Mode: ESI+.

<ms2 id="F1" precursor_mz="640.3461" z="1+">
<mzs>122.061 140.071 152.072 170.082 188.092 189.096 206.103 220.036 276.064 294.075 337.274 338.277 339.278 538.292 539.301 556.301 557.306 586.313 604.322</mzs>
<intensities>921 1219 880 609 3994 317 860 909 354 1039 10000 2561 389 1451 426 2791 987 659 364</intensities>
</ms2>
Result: C29H55NO12P+; most likely C29H54NO12P as [M+H]+. No structure assigned. Class: Glycerophospholipids. Estimated probability 0.98. RT 6.6 min.
Structure candidates for C29H54NO12P [M+H]+, most likely first: CCCCCC=CCC=CCCCCCCCC(=O)OCC(O)COP(=O)(O)OCCNCC1(O)OCC(O)C(O)C1O (0.44); CCCCCC=CCC=CCCCCCCCC(=O)OC(CO)COP(=O)(O)OCCNCC1(O)OCC(O)C(O)C1O (0.27); Hexosyl LPE 18:2, CCCCCC=CCC=CCCCCCCCC(=O)OC(CO)COP(=O)(O)OCCNC1OC(CO)C(O)C(O)C1O (0.06); not listed (0.23)
Peaks: 122.061 C7H8NO+; 140.071 C7H10NO2+; 152.072 C8H10NO2+; 170.082 C8H12NO3+; 188.092 C8H14NO4+; 206.103 C8H16NO5+; 294.075 C17H12NO4+; 337.274 C21H37O3+; 538.292 C28H45NO7P+; 586.313 C29H49NO9P+ loss of 3 H2O

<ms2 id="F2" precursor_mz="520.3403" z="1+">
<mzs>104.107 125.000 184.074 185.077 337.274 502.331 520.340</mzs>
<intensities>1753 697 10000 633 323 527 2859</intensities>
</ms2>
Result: LPC 18:2, C26H50NO7P, [M+H]+; lysophosphatidylcholine by its class-specific fragments. RT 6.8 min.
Peaks: 104.107 C5H14NO+; 125.000 C2H6O4P+; 184.074 C5H15NO4P+; 502.331 C26H49NO6P+ loss of H2O; 520.340 precursor

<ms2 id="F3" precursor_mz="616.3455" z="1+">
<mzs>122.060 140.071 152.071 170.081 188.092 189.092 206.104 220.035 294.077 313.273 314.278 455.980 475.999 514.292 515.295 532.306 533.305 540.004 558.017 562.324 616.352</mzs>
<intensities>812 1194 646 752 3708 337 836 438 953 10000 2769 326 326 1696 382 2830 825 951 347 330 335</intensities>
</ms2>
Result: C27H55NO12P+; most likely C27H54NO12P as [M+H]+. No structure assigned. Class: Glycerophospholipids. Estimated probability 0.92. RT 6.8 min.
Structure candidates for C27H54NO12P [M+H]+, most likely first: CCCCCCCCCCCCCCCC(=O)OCC(O)COP(=O)(O)OCCNCC1(O)OCC(O)C(O)C1O (0.41); CCCCCCCCCCCCCCCC(=O)OC(CO)COP(=O)(O)OCCNCC1(O)OCC(O)C(O)C1O (0.13); not listed (0.46)
Peaks: 122.060 C7H8NO+; 140.071 C7H10NO2+; 152.071 C8H10NO2+; 170.081 C8H12NO3+; 188.092 C8H14NO4+; 313.273 C19H37O3+; 514.292 C26H45NO7P+; 616.352 precursor

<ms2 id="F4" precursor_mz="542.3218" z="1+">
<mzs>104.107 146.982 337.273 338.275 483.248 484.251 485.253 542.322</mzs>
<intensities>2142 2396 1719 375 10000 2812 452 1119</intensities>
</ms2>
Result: C26H50NNaO7P+; most likely C26H50NO7P as [M+Na]+. No structure assigned. Class: Glycerophospholipids. Estimated probability 0.99. RT 6.8 min.
Peaks: 104.107 C5H14NO+; 146.982 C2H5NaO4P+; 337.273 C21H37O3+; 483.248 C23H41NaO7P+ loss of C3H9N

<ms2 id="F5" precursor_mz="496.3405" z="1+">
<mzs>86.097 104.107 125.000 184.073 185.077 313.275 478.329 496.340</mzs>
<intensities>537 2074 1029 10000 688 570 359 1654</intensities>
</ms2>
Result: [M+H]+ of LPC 16:0, C24H50NO7P (rule-based lipid annotation). Branching and the place of the chain on the backbone are not determined. RT 7.0 min.
Peaks: 86.097 C5H12N+; 104.107 C5H14NO+; 125.000 C2H6O4P+; 184.073 C5H15NO4P+; 313.275 C19H37O3+; 496.340 precursor

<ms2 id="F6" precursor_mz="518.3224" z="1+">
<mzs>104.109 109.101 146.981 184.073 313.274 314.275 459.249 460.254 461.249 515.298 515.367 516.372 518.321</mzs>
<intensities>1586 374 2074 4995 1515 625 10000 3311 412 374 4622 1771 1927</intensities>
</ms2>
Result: Lipid LPC 16:0 (C24H50NO7P, [M+Na]+); chains and positions are not fixed. Estimated probability 0.92. RT 7.0 min.
Peaks: 146.981 C2H5NaO4P+; 313.274 C19H37O3+; 459.249 C21H41NaO7P+ loss of C3H9N; 518.321 precursor

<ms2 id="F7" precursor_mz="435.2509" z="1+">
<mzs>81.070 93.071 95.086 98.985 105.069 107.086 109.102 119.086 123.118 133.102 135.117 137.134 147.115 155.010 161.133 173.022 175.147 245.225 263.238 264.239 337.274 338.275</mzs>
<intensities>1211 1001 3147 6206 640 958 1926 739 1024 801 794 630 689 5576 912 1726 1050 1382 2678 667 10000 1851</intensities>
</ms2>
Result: C21H40O7P+; most likely C21H39O7P as [M+H]+. No structure assigned. Class: Glycerophospholipids. Estimated probability 0.92. RT 7.1 min.
Peaks: 81.070 C6H9+; 93.071 C7H9+; 95.086 C7H11+; 98.985 H4O4P+; 105.069 C8H9+; 107.086 C8H11+; 109.102 C8H13+; 119.086 C9H11+; 133.102 C10H13+; 135.117 C10H15+; 155.010 C3H8O5P+; 161.133 C12H17+; 173.022 C3H10O6P+; 263.238 C18H31O+; 337.274 C21H37O3+ loss of H3PO4

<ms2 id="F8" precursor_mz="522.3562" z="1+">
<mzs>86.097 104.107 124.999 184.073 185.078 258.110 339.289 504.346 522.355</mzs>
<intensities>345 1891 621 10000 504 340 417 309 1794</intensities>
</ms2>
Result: Level 3: LPC 18:1 | C26H52NO7P | [M+H]+. RT 7.2 min.
Peaks: 104.107 C5H14NO+; 124.999 C2H6O4P+; 184.073 C5H15NO4P+; 339.289 C21H39O3+; 522.355 precursor

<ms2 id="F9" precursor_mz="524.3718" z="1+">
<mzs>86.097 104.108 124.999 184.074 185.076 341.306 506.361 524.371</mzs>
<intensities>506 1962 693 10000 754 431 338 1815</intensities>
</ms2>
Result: Level 3: LPC 18:0 | C26H54NO7P | [M+H]+. RT 7.7 min.
Peaks: 86.097 C5H12N+; 104.108 C5H14NO+; 124.999 C2H6O4P+; 184.074 C5H15NO4P+; 524.371 precursor

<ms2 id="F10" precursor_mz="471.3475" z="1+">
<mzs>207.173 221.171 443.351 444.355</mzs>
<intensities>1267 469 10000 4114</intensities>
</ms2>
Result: The ion is C30H47O4+. Class: Prenol lipids. Estimated probability 0.95. RT 7.8 min.
Structure candidates for C30H46O4 [M+H]+, most likely first: enoxolone, CC1(C(=O)O)CCC2(C)CCC3(C)C(=CC(=O)C4C5(C)CCC(O)C(C)(C)C5CCC43C)C2C1 (0.26); Lantic acid, CC1CCC2(C(=O)O)CCC3(C)C(=CCC4C56CCC(O)(OC5)C(C)(C)C6CCC43C)C2C1C (0.06); Gypsogenin, CC1(C)CCC2(C(=O)O)CCC3(C)C(=CCC4C5(C)CCC(O)C(C)(C=O)C5CCC43C)C2C1 (0.04); Lantanolic acid, CC1(C)CCC2(C(=O)O)CCC3(C)C(=CCC4C56CCC(O)(OC5)C(C)(C)C6CCC43C)C2C1 (0.04); not listed (0.60)
Peaks: 443.351 C29H47O3+ loss of CO

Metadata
Source given for the study: food metagenome
MS platform: maXis
Study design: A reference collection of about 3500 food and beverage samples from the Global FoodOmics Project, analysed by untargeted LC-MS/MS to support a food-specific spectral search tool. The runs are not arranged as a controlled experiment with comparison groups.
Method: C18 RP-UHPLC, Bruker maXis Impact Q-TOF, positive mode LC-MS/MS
Material: food and beverage
Extract: ethanol
Title: Global Foodomics dataset 3500
Tags: food
Accession: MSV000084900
